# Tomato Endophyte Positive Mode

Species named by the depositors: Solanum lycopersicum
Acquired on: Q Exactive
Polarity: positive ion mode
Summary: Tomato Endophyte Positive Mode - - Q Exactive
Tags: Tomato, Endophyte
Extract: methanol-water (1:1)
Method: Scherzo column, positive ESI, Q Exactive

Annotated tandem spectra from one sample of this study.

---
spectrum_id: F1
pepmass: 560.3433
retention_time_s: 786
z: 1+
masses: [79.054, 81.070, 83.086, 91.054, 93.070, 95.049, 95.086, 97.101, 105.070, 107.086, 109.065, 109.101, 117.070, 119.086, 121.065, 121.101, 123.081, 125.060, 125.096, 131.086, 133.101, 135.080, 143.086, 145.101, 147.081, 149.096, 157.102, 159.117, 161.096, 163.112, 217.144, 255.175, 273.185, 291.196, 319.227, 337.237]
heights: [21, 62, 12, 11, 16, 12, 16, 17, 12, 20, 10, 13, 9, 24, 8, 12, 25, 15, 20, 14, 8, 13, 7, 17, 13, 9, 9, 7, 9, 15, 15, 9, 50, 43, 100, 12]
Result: The ion is C28H50NO10+.
Peaks: 79.054 = C6H7+; 81.070 = C6H9+; 83.086 = C6H11+; 91.054 = C7H7+; 93.070 = C7H9+; 95.049 = C6H7O+; 95.086 = C7H11+; 97.101 = C7H13+; 105.070 = C8H9+; 107.086 = C8H11+; 109.065 = C7H9O+; 109.101 = C8H13+; 117.070 = C9H9+; 119.086 = C9H11+; 121.065 = C8H9O+; 121.101 = C9H13+; 123.081 = C8H11O+; 125.060 = C7H9O2+; 125.096 = C8H13O+; 131.086 = C10H11+; 133.101 = C10H13+; 135.080 = C9H11O+; 143.086 = C11H11+; 145.101 = C11H13+; 147.081 = C10H11O+; 149.096 = C10H13O+; 157.102 = C12H13+; 159.117 = C12H15+; 161.096 = C11H13O+; 163.112 = C11H15O+; 217.144 = C11H21O4+; 255.175 = C18H23O+; 273.185 = C18H25O2+; 291.196 = C18H27O3+; 319.227 = C20H31O3+; 337.237 = C20H33O4+

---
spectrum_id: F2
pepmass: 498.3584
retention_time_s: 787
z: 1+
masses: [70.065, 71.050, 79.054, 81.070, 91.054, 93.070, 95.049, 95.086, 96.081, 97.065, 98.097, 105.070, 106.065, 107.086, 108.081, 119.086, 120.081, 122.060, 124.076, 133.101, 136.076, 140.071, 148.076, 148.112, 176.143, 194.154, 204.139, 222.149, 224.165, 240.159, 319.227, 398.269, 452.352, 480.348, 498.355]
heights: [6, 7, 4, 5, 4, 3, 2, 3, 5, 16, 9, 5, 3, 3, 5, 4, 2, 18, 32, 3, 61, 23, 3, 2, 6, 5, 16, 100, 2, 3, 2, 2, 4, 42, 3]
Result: The ion is C31H48NO4+.
Peaks: 70.065 = C4H8N+; 71.050 = C4H7O+; 79.054 = C6H7+; 81.070 = C6H9+; 96.081 = C6H10N+; 97.065 = C6H9O+; 98.097 = C6H12N+; 105.070 = C8H9+; 108.081 = C7H10N+; 119.086 = C9H11+; 122.060 = C7H8NO+; 124.076 = C7H10NO+; 136.076 = C8H10NO+; 140.071 = C7H10NO2+; 176.143 = C12H18N+; 194.154 = C12H20NO+; 204.139 = C13H18NO+; 222.149 = C13H20NO2+; 480.348 = C31H46NO3+ loss of H2O; 498.355 = C31H48NO4+ precursor

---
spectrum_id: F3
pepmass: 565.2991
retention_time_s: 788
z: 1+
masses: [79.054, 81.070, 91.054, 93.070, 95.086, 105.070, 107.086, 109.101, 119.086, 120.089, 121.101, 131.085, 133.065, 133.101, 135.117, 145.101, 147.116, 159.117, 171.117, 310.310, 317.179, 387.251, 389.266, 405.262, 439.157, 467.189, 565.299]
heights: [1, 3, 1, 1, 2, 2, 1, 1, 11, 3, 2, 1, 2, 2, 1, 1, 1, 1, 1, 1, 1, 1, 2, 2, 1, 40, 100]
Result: The ion is C28H46NaO10+. This ion alone may not settle the call.
Peaks: 81.070 = C6H9+; 95.086 = C7H11+; 105.070 = C8H9+; 119.086 = C9H11+; 121.101 = C9H13+; 133.065 = C9H9O+; 133.101 = C10H13+; 389.266 = C22H38NaO4+; 405.262 = C22H38NaO5+; 467.189 = C21H32NaO10+ loss of C7H14; 565.299 = C28H46NaO10+ precursor

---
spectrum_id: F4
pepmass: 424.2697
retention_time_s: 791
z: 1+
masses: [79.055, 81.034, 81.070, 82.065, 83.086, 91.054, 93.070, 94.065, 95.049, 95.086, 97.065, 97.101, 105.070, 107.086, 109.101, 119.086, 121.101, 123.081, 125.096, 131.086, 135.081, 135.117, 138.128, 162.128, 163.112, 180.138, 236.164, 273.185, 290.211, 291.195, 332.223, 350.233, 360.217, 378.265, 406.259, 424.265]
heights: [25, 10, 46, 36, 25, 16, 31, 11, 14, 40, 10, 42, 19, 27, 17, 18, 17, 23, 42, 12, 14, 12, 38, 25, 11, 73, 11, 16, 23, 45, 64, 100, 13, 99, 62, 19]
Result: The ion is C23H38NO6+.
Peaks: 79.055 = C6H7+; 81.034 = C5H5O+; 81.070 = C6H9+; 82.065 = C5H8N+; 83.086 = C6H11+; 91.054 = C7H7+; 93.070 = C7H9+; 94.065 = C6H8N+; 95.049 = C6H7O+; 95.086 = C7H11+; 97.065 = C6H9O+; 97.101 = C7H13+; 105.070 = C8H9+; 107.086 = C8H11+; 109.101 = C8H13+; 119.086 = C9H11+; 121.101 = C9H13+; 123.081 = C8H11O+; 125.096 = C8H13O+; 131.086 = C10H11+; 135.081 = C9H11O+; 135.117 = C10H15+; 138.128 = C9H16N+; 162.128 = C11H16N+; 163.112 = C11H15O+; 180.138 = C11H18NO+; 236.164 = C14H22NO2+; 273.185 = C18H25O2+; 290.211 = C18H28NO2+; 291.195 = C18H27O3+; 332.223 = C20H30NO3+ loss of C3H8O3; 350.233 = C20H32NO4+ loss of C3H6O2; 360.217 = C21H30NO4+ loss of C2H8O2; 378.265 = C22H36NO4+ loss of CH2O2; 406.259 = C23H36NO5+ loss of H2O; 424.265 = C23H38NO6+ precursor

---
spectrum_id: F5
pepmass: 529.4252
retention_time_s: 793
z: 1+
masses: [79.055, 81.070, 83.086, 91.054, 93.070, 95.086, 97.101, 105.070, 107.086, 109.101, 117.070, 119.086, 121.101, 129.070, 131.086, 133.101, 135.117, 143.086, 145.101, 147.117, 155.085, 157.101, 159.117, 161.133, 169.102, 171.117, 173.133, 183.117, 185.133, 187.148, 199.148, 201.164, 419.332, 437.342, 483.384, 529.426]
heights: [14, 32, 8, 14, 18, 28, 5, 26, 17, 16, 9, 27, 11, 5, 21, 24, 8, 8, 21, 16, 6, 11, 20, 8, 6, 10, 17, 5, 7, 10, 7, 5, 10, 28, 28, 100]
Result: The ion is C34H57O4+.
Peaks: 79.055 = C6H7+; 81.070 = C6H9+; 83.086 = C6H11+; 91.054 = C7H7+; 93.070 = C7H9+; 95.086 = C7H11+; 97.101 = C7H13+; 105.070 = C8H9+; 107.086 = C8H11+; 109.101 = C8H13+; 117.070 = C9H9+; 119.086 = C9H11+; 121.101 = C9H13+; 129.070 = C10H9+; 131.086 = C10H11+; 133.101 = C10H13+; 135.117 = C10H15+; 143.086 = C11H11+; 145.101 = C11H13+; 147.117 = C11H15+; 155.085 = C12H11+; 157.101 = C12H13+; 159.117 = C12H15+; 161.133 = C12H17+; 169.102 = C13H13+; 171.117 = C13H15+; 173.133 = C13H17+; 183.117 = C14H15+; 185.133 = C14H17+; 187.148 = C14H19+; 199.148 = C15H19+; 201.164 = C15H21+; 483.384 = C32H51O3+ loss of C2H6O; 529.426 = C34H57O4+ precursor

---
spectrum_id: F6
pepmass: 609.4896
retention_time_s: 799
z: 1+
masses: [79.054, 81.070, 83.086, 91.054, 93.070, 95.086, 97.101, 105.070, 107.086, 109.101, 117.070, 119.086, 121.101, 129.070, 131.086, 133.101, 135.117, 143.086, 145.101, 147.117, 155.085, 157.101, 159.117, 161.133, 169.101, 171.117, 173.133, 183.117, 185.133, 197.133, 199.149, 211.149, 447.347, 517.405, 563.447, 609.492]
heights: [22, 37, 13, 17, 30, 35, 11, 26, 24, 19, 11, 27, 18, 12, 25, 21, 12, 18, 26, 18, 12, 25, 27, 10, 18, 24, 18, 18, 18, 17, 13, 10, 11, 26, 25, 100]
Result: Not annotated.

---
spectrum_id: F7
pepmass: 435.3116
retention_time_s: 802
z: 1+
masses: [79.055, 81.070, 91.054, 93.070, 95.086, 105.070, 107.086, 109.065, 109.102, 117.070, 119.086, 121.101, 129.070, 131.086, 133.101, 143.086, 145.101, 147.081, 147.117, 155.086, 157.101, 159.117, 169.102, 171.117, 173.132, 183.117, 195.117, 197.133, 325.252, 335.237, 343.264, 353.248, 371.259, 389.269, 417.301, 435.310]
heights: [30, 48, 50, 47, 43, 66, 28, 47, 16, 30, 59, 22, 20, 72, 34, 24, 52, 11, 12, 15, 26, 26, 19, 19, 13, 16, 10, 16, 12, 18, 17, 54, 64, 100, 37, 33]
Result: The ion is C26H43O5+.
Peaks: 79.055 = C6H7+; 81.070 = C6H9+; 91.054 = C7H7+; 93.070 = C7H9+; 95.086 = C7H11+; 105.070 = C8H9+; 107.086 = C8H11+; 109.065 = C7H9O+; 109.102 = C8H13+; 117.070 = C9H9+; 119.086 = C9H11+; 121.101 = C9H13+; 129.070 = C10H9+; 131.086 = C10H11+; 133.101 = C10H13+; 143.086 = C11H11+; 145.101 = C11H13+; 147.081 = C10H11O+; 147.117 = C11H15+; 155.086 = C12H11+; 157.101 = C12H13+; 159.117 = C12H15+; 169.102 = C13H13+; 171.117 = C13H15+; 173.132 = C13H17+; 183.117 = C14H15+; 195.117 = C15H15+; 197.133 = C15H17+; 325.252 = C23H33O+; 335.237 = C24H31O+; 343.264 = C23H35O2+ loss of C3H8O3; 353.248 = C24H33O2+ loss of C2H10O3; 371.259 = C24H35O3+ loss of C2H8O2; 389.269 = C24H37O4+ loss of C2H6O; 417.301 = C26H41O4+ loss of H2O; 435.310 = C26H43O5+ precursor

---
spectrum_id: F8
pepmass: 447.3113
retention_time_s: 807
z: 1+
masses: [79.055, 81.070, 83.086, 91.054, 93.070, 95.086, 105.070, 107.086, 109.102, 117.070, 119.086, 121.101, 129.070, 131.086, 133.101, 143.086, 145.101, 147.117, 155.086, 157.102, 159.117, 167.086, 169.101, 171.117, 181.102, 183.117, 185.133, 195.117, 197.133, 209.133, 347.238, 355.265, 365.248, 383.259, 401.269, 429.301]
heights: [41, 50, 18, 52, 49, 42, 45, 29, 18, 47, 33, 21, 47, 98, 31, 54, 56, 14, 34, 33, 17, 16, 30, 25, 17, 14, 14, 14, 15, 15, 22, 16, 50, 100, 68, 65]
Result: The ion is C27H43O5+.
Peaks: 79.055 = C6H7+; 81.070 = C6H9+; 83.086 = C6H11+; 91.054 = C7H7+; 93.070 = C7H9+; 95.086 = C7H11+; 105.070 = C8H9+; 107.086 = C8H11+; 109.102 = C8H13+; 117.070 = C9H9+; 119.086 = C9H11+; 121.101 = C9H13+; 129.070 = C10H9+; 131.086 = C10H11+; 133.101 = C10H13+; 143.086 = C11H11+; 145.101 = C11H13+; 147.117 = C11H15+; 155.086 = C12H11+; 157.102 = C12H13+; 159.117 = C12H15+; 167.086 = C13H11+; 169.101 = C13H13+; 171.117 = C13H15+; 181.102 = C14H13+; 183.117 = C14H15+; 185.133 = C14H17+; 195.117 = C15H15+; 197.133 = C15H17+; 209.133 = C16H17+; 347.238 = C25H31O+; 355.265 = C24H35O2+ loss of C3H8O3; 365.248 = C25H33O2+ loss of C2H10O3; 383.259 = C25H35O3+ loss of C2H8O2; 401.269 = C25H37O4+ loss of C2H6O; 429.301 = C27H41O4+ loss of H2O
